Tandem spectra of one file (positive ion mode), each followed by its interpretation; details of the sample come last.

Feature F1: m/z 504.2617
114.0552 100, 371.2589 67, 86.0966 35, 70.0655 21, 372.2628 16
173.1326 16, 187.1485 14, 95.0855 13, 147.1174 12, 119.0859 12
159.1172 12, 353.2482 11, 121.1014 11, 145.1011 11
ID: Composition C24H42NO8S+; not identified further. Eluted at 3.5 min.
Peak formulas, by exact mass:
- 95.0855 C7H11+
- 119.0859 C9H11+
- 121.1014 C9H13+
- 145.1011 C11H13+
- 147.1174 C11H15+
- 159.1172 C12H15+
- 173.1326 C13H17+
- 187.1485 C14H19+

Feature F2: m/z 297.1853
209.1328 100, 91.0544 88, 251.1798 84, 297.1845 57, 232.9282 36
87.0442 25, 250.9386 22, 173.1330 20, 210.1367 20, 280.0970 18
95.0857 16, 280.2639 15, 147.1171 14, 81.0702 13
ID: Composition C20H25O2+; not identified further. Eluted at 3.5 min.
Peak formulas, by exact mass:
- 81.0702 C6H9+
- 87.0442 C4H7O2+
- 91.0544 C7H7+
- 95.0857 C7H11+
- 147.1171 C11H15+
- 173.1330 C13H17+
- 209.1328 C16H17+
- 251.1798 C19H23+
- 297.1845 C20H25O2+ (precursor)

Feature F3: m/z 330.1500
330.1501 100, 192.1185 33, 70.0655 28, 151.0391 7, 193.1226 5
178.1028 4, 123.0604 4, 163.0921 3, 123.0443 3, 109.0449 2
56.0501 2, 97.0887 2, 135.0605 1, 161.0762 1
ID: Putatively Paroxetine (C19H20FNO3, [M+H]+): C1CNCC(COc2ccc3c(c2)OCO3)C1c1ccc(F)cc1. Class: Organoheterocyclic compounds / Piperidines. Eluted at 3.5 min.
Peak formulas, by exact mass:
- 56.0501 C3H6N+
- 70.0655 C4H8N+
- 109.0449 C7H6F+ fluorobenzyl
- 123.0443 C7H7O2+
- 123.0604 C8H8F+
- 135.0605 C9H8F+
- 151.0391 C8H7O3+
- 161.0762 C11H10F+
- 163.0921 C11H12F+
- 178.1028 C11H13FN+
- 192.1185 C12H15FN+
- 330.1501 C19H21FNO3+ (precursor)

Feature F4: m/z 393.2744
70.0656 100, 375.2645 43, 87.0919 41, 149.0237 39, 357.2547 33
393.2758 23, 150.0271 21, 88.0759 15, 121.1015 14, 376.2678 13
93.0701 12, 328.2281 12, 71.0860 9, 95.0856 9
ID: Ion C22H37N2O4+, likely [M+H]+ of C22H36N2O4; structure open. Eluted at 3.6 min.
Peak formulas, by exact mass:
- 70.0656 C4H8N+
- 71.0860 C5H11+
- 87.0919 C4H11N2+
- 88.0759 C4H10NO+
- 93.0701 C7H9+
- 95.0856 C7H11+
- 121.1015 C9H13+
- 149.0237 C8H5O3+
- 328.2281 C21H30NO2+
- 357.2547 C22H33N2O2+
- 375.2645 C22H35N2O3+
- 393.2758 C22H37N2O4+ (precursor)

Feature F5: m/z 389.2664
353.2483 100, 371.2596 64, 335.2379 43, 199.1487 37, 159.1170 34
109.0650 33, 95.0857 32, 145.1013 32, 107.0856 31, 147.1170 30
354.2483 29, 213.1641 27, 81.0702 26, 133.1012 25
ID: Formula only (level 4): ion C24H37O4+; adduct uncertain. Eluted at 3.6 min.
Peak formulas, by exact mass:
- 81.0702 C6H9+
- 95.0857 C7H11+
- 107.0856 C8H11+
- 109.0650 C7H9O+
- 133.1012 C10H13+
- 145.1013 C11H13+
- 147.1170 C11H15+
- 159.1170 C12H15+
- 199.1487 C15H19+
- 213.1641 C16H21+
- 335.2379 C24H31O+
- 353.2483 C24H33O2+
- 371.2596 C24H35O3+

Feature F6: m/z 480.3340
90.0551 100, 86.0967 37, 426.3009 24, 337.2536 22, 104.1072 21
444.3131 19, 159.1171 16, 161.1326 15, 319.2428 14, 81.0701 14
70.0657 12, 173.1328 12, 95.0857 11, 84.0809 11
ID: Ion C27H46NO6+, likely [M+H]+ of C27H45NO6; structure open. Class: Steroids and steroid derivatives. Eluted at 3.6 min.
Peak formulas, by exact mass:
- 70.0657 C4H8N+
- 81.0701 C6H9+
- 84.0809 C5H10N+
- 86.0967 C5H12N+
- 90.0551 C3H8NO2+
- 95.0857 C7H11+
- 104.1072 C5H14NO+
- 159.1171 C12H15+
- 161.1326 C12H17+
- 173.1328 C13H17+
- 319.2428 C24H31+
- 337.2536 C24H33O+
- 426.3009 C27H40NO3+
- 444.3131 C27H42NO4+

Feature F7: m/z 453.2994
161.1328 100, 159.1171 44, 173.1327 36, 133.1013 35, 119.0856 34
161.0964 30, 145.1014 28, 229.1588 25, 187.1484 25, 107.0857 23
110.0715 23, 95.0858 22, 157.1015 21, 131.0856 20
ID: Precursor ion composition C29H41O4+; no structure assigned. Eluted at 3.6 min.
Peak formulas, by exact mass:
- 95.0858 C7H11+
- 107.0857 C8H11+
- 119.0856 C9H11+
- 131.0856 C10H11+
- 133.1013 C10H13+
- 145.1014 C11H13+
- 157.1015 C12H13+
- 159.1171 C12H15+
- 161.0964 C11H13O+
- 161.1328 C12H17+
- 173.1327 C13H17+
- 187.1484 C14H19+
- 229.1588 C16H21O+

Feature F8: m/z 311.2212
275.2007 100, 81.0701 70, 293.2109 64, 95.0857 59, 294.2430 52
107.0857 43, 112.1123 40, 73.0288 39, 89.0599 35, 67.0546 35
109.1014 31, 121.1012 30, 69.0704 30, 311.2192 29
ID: Composition C18H31O4+; not identified further. Class: Fatty Acyls. Eluted at 3.6 min.
Peak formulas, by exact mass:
- 67.0546 C5H7+
- 69.0704 C5H9+
- 73.0288 C3H5O2+
- 81.0701 C6H9+
- 95.0857 C7H11+
- 107.0857 C8H11+
- 109.1014 C8H13+
- 121.1012 C9H13+
- 275.2007 C18H27O2+
- 293.2109 C18H29O3+
- 311.2192 C18H31O4+ (precursor)

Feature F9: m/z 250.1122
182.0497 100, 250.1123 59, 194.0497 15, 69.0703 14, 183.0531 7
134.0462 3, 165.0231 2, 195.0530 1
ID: Composition C11H16N5S+; not identified further. Eluted at 3.6 min.
Peak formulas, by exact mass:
- 69.0703 C5H9+
- 182.0497 C6H8N5S+
- 194.0497 C7H8N5S+
- 250.1123 C11H16N5S+ (precursor)

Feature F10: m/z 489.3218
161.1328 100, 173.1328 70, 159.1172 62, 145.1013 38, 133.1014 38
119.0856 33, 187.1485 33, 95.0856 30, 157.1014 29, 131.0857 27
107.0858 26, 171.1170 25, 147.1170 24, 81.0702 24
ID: Level 3: related to the [M+H-H2O]+ ion of Arjungenin, CC1(C)CCC2(C(=O)O)CCC3(C)C(=CCC4C5(C)CC(O)C(O)C(C)(CO)C5CCC43C)C2C1O, with +O -CH2 (+1.9793 Da). Ion formula C29H45O6+. The formula is firmer than the structure. Eluted at 3.6 min.
Peak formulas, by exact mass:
- 95.0856 C7H11+
- 119.0856 C9H11+
- 131.0857 C10H11+
- 133.1014 C10H13+
- 145.1013 C11H13+
- 147.1170 C11H15+
- 157.1014 C12H13+
- 159.1172 C12H15+
- 161.1328 C12H17+
- 171.1170 C13H15+
- 173.1328 C13H17+
- 187.1485 C14H19+

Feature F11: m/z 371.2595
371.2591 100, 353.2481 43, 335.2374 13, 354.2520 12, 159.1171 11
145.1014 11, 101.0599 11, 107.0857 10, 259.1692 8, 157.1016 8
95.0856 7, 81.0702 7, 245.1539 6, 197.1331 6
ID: Composition C24H35O3+; not identified further. Class: Steroids and steroid derivatives. May be an in-source fragment. Eluted at 3.6 min.
Peak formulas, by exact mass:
- 81.0702 C6H9+
- 95.0856 C7H11+
- 101.0599 C5H9O2+
- 107.0857 C8H11+
- 145.1014 C11H13+
- 157.1016 C12H13+
- 159.1171 C12H15+
- 197.1331 C15H17+
- 245.1539 C16H21O2+
- 259.1692 C17H23O2+
- 335.2374 C24H31O+
- 353.2481 C24H33O2+
- 371.2591 C24H35O3+ (precursor)

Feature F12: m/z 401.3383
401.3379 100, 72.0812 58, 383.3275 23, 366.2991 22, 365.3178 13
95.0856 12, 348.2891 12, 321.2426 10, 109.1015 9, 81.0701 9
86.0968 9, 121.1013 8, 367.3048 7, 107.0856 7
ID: Ion C22H45N2O4+, likely [M+H]+ of C22H44N2O4; structure open. Eluted at 3.6 min.
Peak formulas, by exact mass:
- 72.0812 C4H10N+
- 81.0701 C6H9+
- 86.0968 C5H12N+
- 95.0856 C7H11+
- 107.0856 C8H11+
- 109.1015 C8H13+
- 121.1013 C9H13+
- 348.2891 C22H38NO2+
- 365.3178 C22H41N2O2+
- 366.2991 C22H40NO3+
- 383.3275 C22H43N2O3+
- 401.3379 C22H45N2O4+ (precursor)

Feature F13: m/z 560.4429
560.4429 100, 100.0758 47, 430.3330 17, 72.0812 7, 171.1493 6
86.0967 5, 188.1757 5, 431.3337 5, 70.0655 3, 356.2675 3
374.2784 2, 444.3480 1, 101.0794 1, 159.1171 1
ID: Ion C33H58N3O4+, likely [M+H]+ of C33H57N3O4; structure open. Eluted at 3.7 min.
Peak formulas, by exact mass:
- 70.0655 C4H8N+
- 72.0812 C4H10N+
- 86.0967 C5H12N+
- 100.0758 C5H10NO+
- 171.1493 C9H19N2O+
- 188.1757 C9H22N3O+
- 430.3330 C27H44NO3+
- 560.4429 C33H58N3O4+ (precursor)
Candidates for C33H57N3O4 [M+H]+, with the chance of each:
- CC(=O)NCCCCNCCCNC(=O)CCC(C)C1CCC2C3C(=O)CC4CC(O)CCC4(C)C3CCC12C (in silico): 8%
- CC(=O)NCCCCNCCCNC(=O)CCC(C)C1CCC2C3CCC4CC(O)CCC4(C)C3CC(=O)C12C (in silico): 5%
- CC(=O)NCCCNCCCCNC(=O)CCC(C)C1CCC2C3C(=O)CC4CC(O)CCC4(C)C3CCC12C (in silico): 4%
- none of these: 83%

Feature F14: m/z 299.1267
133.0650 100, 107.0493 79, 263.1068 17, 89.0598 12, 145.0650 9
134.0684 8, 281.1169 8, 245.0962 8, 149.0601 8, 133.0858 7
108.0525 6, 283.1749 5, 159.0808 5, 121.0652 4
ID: Putatively Enterolactone (C18H18O4, [M+H]+): O=C1OCC(Cc2cccc(O)c2)C1Cc1cccc(O)c1. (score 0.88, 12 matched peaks). Eluted at 3.7 min.
Peak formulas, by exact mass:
- 107.0493 C7H7O+
- 121.0652 C8H9O+
- 133.0650 C9H9O+
- 145.0650 C10H9O+
- 149.0601 C9H9O2+
- 159.0808 C11H11O+
- 245.0962 C18H13O+
- 263.1068 C18H15O2+
- 281.1169 C18H17O3+

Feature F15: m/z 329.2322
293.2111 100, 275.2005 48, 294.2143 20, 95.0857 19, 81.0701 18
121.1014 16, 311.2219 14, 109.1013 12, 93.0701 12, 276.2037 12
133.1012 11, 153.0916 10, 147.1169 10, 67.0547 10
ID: Composition C18H33O5+; not identified further. Class: Fatty Acyls. Eluted at 3.7 min.
Peak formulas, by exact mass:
- 67.0547 C5H7+
- 81.0701 C6H9+
- 93.0701 C7H9+
- 95.0857 C7H11+
- 109.1013 C8H13+
- 121.1014 C9H13+
- 133.1012 C10H13+
- 147.1169 C11H15+
- 153.0916 C9H13O2+
- 275.2005 C18H27O2+
- 293.2111 C18H29O3+
- 311.2219 C18H31O4+

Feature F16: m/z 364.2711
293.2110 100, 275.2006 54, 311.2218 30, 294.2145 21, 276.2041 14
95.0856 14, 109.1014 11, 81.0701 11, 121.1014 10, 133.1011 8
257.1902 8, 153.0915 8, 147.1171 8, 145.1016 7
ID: Ion C18H38NO6+, likely [M+NH4]+ of C18H34O6; structure open. Class: Fatty Acyls. Eluted at 3.7 min.
Peak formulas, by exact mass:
- 81.0701 C6H9+
- 95.0856 C7H11+
- 109.1014 C8H13+
- 121.1014 C9H13+
- 133.1011 C10H13+
- 145.1016 C11H13+
- 147.1171 C11H15+
- 153.0915 C9H13O2+
- 275.2006 C18H27O2+
- 293.2110 C18H29O3+
- 311.2218 C18H31O4+
Candidates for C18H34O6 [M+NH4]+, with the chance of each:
- Phloionic acid, O=C(O)CCCCCCCC(O)C(O)CCCCCCCC(=O)O: 30%
- none of these: 70%

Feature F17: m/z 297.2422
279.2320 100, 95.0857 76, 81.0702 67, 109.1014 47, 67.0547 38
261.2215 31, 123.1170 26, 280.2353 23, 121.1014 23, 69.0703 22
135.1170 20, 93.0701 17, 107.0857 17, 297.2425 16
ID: Composition C18H33O3+; not identified further. Eluted at 3.7 min.
Peak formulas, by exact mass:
- 67.0547 C5H7+
- 69.0703 C5H9+
- 81.0702 C6H9+
- 93.0701 C7H9+
- 95.0857 C7H11+
- 107.0857 C8H11+
- 109.1014 C8H13+
- 121.1014 C9H13+
- 123.1170 C9H15+
- 135.1170 C10H15+
- 261.2215 C18H29O+
- 279.2320 C18H31O2+
- 297.2425 C18H33O3+ (precursor)

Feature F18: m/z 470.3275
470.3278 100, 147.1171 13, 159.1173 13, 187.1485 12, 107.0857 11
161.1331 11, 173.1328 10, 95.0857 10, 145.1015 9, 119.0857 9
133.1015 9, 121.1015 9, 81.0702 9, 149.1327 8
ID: Composition C29H44NO4+; not identified further. Eluted at 3.8 min.
Peak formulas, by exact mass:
- 81.0702 C6H9+
- 95.0857 C7H11+
- 107.0857 C8H11+
- 119.0857 C9H11+
- 121.1015 C9H13+
- 133.1015 C10H13+
- 145.1015 C11H13+
- 147.1171 C11H15+
- 149.1327 C11H17+
- 159.1173 C12H15+
- 161.1331 C12H17+
- 173.1328 C13H17+
- 187.1485 C14H19+
- 470.3278 C29H44NO4+ (precursor)

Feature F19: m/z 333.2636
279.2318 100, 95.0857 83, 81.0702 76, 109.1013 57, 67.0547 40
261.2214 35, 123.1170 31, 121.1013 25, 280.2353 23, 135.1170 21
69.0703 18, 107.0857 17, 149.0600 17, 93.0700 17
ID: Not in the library, but it fragments like 13,14-dihydro Prostaglandin F1-alpha (CCCCCC(O)CCC1C(O)CC(O)C1CCCCCCC(=O)O) offset by -26.0157 = -C2H2. Ion C18H37O5+, neutral C18H36O5. Probably C2H2 fewer; the site is not known. The formula is firmer than the structure. Eluted at 3.8 min.
Peak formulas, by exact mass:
- 67.0547 C5H7+
- 69.0703 C5H9+
- 81.0702 C6H9+
- 93.0700 C7H9+
- 95.0857 C7H11+
- 107.0857 C8H11+
- 109.1013 C8H13+
- 121.1013 C9H13+
- 123.1170 C9H15+
- 135.1170 C10H15+
- 261.2214 C18H29O+
- 279.2318 C18H31O2+

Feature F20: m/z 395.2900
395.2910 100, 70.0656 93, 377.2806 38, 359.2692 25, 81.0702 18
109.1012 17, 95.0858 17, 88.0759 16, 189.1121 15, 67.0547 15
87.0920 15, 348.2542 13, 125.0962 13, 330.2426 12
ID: Composition C22H39N2O4+; not identified further. Eluted at 3.8 min.
Peak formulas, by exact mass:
- 67.0547 C5H7+
- 70.0656 C4H8N+
- 81.0702 C6H9+
- 87.0920 C4H11N2+
- 88.0759 C4H10NO+
- 95.0858 C7H11+
- 109.1012 C8H13+
- 125.0962 C8H13O+
- 189.1121 C9H17O4+
- 330.2426 C21H32NO2+
- 348.2542 C21H34NO3+
- 359.2692 C22H35N2O2+
- 377.2806 C22H37N2O3+
- 395.2910 C22H39N2O4+ (precursor)

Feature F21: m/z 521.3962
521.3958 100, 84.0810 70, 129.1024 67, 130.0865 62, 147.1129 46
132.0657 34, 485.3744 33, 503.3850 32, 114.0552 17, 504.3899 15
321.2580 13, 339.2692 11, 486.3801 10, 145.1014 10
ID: Ion C30H53N2O5+, likely [M+H]+ of C30H52N2O5; structure open. Class: Steroids and steroid derivatives. Eluted at 3.8 min.
Peak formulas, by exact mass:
- 84.0810 C5H10N+
- 114.0552 C5H8NO2+
- 130.0865 C6H12NO2+
- 132.0657 C5H10NO3+
- 145.1014 C11H13+
- 147.1129 C6H15N2O2+
- 485.3744 C30H49N2O3+
- 503.3850 C30H51N2O4+
- 521.3958 C30H53N2O5+ (precursor)

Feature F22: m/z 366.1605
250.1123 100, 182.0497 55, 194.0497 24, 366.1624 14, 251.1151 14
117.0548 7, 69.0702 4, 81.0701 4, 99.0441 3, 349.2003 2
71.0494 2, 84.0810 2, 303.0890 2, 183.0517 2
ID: Ion C16H24N5O3S+, likely [M+H]+ of C16H23N5O3S; structure open. Class: Purine nucleosides. Eluted at 3.8 min.
Peak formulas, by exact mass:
- 117.0548 C5H9O3+
- 182.0497 C6H8N5S+
- 194.0497 C7H8N5S+
- 250.1123 C11H16N5S+
- 366.1624 C16H24N5O3S+ (precursor)
Candidates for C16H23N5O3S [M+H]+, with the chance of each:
- CSc1nc(NCC=C(C)C)c2ncn(C3CC(O)C(CO)O3)c2n1 (in silico): 19%
- none of these: 81%

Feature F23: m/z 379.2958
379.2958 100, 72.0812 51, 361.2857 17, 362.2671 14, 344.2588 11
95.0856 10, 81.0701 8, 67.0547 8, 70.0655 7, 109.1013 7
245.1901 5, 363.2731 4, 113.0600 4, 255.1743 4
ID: Ion C22H39N2O3+, likely [M+H]+ of C22H38N2O3; structure open. Eluted at 3.8 min.
Peak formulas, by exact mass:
- 67.0547 C5H7+
- 70.0655 C4H8N+
- 72.0812 C4H10N+
- 81.0701 C6H9+
- 95.0856 C7H11+
- 109.1013 C8H13+
- 113.0600 C6H9O2+
- 245.1901 C17H25O+
- 344.2588 C22H34NO2+
- 361.2857 C22H37N2O2+
- 379.2958 C22H39N2O3+ (precursor)

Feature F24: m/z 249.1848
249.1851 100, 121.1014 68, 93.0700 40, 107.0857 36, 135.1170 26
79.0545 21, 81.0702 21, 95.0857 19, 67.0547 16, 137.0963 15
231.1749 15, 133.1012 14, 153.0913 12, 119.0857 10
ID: Composition C16H25O2+; not identified further. Eluted at 3.9 min.
Peak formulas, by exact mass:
- 67.0547 C5H7+
- 79.0545 C6H7+
- 81.0702 C6H9+
- 93.0700 C7H9+
- 95.0857 C7H11+
- 107.0857 C8H11+
- 119.0857 C9H11+
- 121.1014 C9H13+
- 133.1012 C10H13+
- 135.1170 C10H15+
- 137.0963 C9H13O+
- 153.0913 C9H13O2+
- 231.1749 C16H23O+
- 249.1851 C16H25O2+ (precursor)

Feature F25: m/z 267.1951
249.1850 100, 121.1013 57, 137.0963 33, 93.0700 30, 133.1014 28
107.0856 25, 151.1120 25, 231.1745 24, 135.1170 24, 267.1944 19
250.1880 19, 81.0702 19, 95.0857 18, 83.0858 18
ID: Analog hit: FA 18:2;O3 | [M+H-2H2O]+ | delta -26.0157 | -C2H2. Ion formula C16H27O3+. Treat the relationship as a lead only. Eluted at 3.9 min.
Peak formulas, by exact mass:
- 81.0702 C6H9+
- 83.0858 C6H11+
- 93.0700 C7H9+
- 95.0857 C7H11+
- 107.0856 C8H11+
- 121.1013 C9H13+
- 133.1014 C10H13+
- 135.1170 C10H15+
- 137.0963 C9H13O+
- 151.1120 C10H15O+
- 231.1745 C16H23O+
- 249.1850 C16H25O2+
- 267.1944 C16H27O3+ (precursor)

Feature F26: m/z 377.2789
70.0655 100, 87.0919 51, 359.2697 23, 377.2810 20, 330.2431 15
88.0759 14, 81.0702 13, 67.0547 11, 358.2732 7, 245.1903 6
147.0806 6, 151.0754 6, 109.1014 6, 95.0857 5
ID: Composition C22H37N2O3+; not identified further. Eluted at 3.9 min.
Peak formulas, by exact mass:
- 67.0547 C5H7+
- 70.0655 C4H8N+
- 81.0702 C6H9+
- 87.0919 C4H11N2+
- 88.0759 C4H10NO+
- 95.0857 C7H11+
- 109.1014 C8H13+
- 147.0806 C10H11O+
- 151.0754 C9H11O2+
- 245.1903 C17H25O+
- 330.2431 C21H32NO2+
- 359.2697 C22H35N2O2+
- 377.2810 C22H37N2O3+ (precursor)

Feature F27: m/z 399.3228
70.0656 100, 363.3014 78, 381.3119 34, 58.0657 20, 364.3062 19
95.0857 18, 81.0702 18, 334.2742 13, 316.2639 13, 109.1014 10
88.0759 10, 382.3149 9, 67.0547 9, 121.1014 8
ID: Composition C22H43N2O4+; not identified further. Eluted at 3.9 min.
Peak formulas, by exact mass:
- 58.0657 C3H8N+
- 67.0547 C5H7+
- 70.0656 C4H8N+
- 81.0702 C6H9+
- 88.0759 C4H10NO+
- 95.0857 C7H11+
- 109.1014 C8H13+
- 121.1014 C9H13+
- 316.2639 C21H34NO+
- 334.2742 C21H36NO2+
- 363.3014 C22H39N2O2+
- 381.3119 C22H41N2O3+

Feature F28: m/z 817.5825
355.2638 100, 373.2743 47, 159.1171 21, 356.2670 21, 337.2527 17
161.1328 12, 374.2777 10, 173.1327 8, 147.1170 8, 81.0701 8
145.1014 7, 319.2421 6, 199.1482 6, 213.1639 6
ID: Composition C48H81O10+; not identified further. Class: Steroids and steroid derivatives. Eluted at 3.9 min.
Peak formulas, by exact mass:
- 81.0701 C6H9+
- 145.1014 C11H13+
- 147.1170 C11H15+
- 159.1171 C12H15+
- 161.1328 C12H17+
- 173.1327 C13H17+
- 199.1482 C15H19+
- 213.1639 C16H21+
- 319.2421 C24H31+
- 337.2527 C24H33O+
- 355.2638 C24H35O2+
- 373.2743 C24H37O3+
Candidates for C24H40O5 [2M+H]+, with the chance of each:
- Muricholic acid, CC(CCC(=O)O)C1CCC2C3C(O)C(O)C4CC(O)CCC4(C)C3CCC12C: 30%
- none of these: 70%

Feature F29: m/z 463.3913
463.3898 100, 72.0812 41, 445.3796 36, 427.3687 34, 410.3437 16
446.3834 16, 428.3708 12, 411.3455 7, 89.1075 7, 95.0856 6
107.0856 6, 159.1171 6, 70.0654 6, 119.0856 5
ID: Ion C28H51N2O3+, likely [M+H]+ of C28H50N2O3; structure open. Class: Steroids and steroid derivatives. Eluted at 3.9 min.
Peak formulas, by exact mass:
- 70.0654 C4H8N+
- 72.0812 C4H10N+
- 89.1075 C4H13N2+
- 95.0856 C7H11+
- 107.0856 C8H11+
- 119.0856 C9H11+
- 159.1171 C12H15+
- 410.3437 C28H44NO+
- 427.3687 C28H47N2O+
- 445.3796 C28H49N2O2+
- 463.3898 C28H51N2O3+ (precursor)

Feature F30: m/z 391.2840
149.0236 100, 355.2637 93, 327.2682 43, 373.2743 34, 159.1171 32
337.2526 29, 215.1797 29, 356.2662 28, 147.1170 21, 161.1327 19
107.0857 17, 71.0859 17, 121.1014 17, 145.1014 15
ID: Composition C24H39O4+; not identified further. Eluted at 3.9 min.
Peak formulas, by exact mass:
- 71.0859 C5H11+
- 107.0857 C8H11+
- 121.1014 C9H13+
- 145.1014 C11H13+
- 147.1170 C11H15+
- 149.0236 C8H5O3+
- 159.1171 C12H15+
- 161.1327 C12H17+
- 215.1797 C16H23+
- 327.2682 C23H35O+
- 337.2526 C24H33O+
- 355.2637 C24H35O2+
- 373.2743 C24H37O3+

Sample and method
Organism: Mus musculus
Mass spectrometer: QExactive
Material: feces
Strain: DBA/2J
Time: 1 week
Dataset: Mouse Paroxetine administration
